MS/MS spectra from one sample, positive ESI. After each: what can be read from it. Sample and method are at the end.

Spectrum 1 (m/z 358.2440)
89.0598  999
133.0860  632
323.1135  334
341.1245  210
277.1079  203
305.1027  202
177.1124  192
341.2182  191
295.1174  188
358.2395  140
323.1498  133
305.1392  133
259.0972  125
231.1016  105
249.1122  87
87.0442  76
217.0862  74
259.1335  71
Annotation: Fragments: 341.2182 C15H33O8+, 177.1124 C8H17O4+, 133.0860 C6H13O3+, 89.0598 C4H9O2+, 87.0442 C4H7O2+. C15H36NO8+; most likely C15H32O8 as [M+NH4]+. No structure assigned. Likely class: Organooxygen compounds. tR 219 s.
Possible structures for C15H32O8 [M+NH4]+ (probability): COCCOCCOCCOCCOCCOCCOCCO 0.08; OCCCOCCOCCOCCOCCOCCOCCO 0.05; other 0.87

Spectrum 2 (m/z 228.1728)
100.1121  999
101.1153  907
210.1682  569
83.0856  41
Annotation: No confident match or formula. tR 161 s.

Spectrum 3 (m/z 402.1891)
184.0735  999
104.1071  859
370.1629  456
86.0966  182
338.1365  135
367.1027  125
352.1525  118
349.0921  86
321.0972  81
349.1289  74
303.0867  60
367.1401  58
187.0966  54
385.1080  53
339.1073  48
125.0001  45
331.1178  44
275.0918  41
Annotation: Fragment formulas: 370.1629 C14H29NO8P+, 184.0735 C5H15NO4P+, 104.1071 C5H14NO+. C15H33NO9P+; most likely C15H32NO9P as [M+H]+. No structure assigned. tR 147 s.

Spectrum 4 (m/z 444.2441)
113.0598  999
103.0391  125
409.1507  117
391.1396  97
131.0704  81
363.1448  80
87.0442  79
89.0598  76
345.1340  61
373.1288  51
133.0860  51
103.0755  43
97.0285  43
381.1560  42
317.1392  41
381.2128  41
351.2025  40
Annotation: Assigned ions: 131.0704 C6H11O3+, 113.0598 C6H9O2+, 103.0391 C4H7O3+. C18H38NO11+; most likely C18H34O11 as [M+NH4]+. No structure assigned. tR 261 s.

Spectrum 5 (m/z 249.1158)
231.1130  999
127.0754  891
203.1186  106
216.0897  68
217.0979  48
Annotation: No confident match or formula. tR 149 s.

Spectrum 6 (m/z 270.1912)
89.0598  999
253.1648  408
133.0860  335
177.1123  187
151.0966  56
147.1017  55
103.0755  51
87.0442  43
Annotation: Assigned ions: 253.1648 C11H25O6+, 177.1123 C8H17O4+, 133.0860 C6H13O3+, 89.0598 C4H9O2+. C11H28NO6+; most likely C11H24O6 as [M+NH4]+. No structure assigned. Likely class: Organooxygen compounds. tR 179 s.
Possible structures for C11H24O6 [M+NH4]+ (probability): CC(CO)OCCOCCOCCOCCO (in silico) 0.10; CC(O)COCCOCCOCCOCCO 0.10; 2,5,8,11,14-Pentaoxahexadecan-16-ol, COCCOCCOCCOCCOCCO 0.07; other 0.73

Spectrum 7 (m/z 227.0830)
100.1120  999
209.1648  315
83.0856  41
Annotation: No confident match or formula. tR 172 s.

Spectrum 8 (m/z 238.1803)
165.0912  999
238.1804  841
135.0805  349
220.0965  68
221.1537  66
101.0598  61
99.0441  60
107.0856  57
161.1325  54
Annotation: Level 3: related to the [M+H]+ ion of Dimoxamine, CCC(N)Cc1cc(OC)c(C)cc1OC, with +CH2 (+14.0157 Da). That gives C14H23NO2 ([M+H]+). Reads as one more CH2 (methylated form or homolog). The formula is firmer than the structure. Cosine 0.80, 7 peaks. tR 219 s.

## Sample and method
Source given for the study: Ocean Environmental Samples
Mass spectrometer: Q Exactive
This injection: method: Q Exactive
Title: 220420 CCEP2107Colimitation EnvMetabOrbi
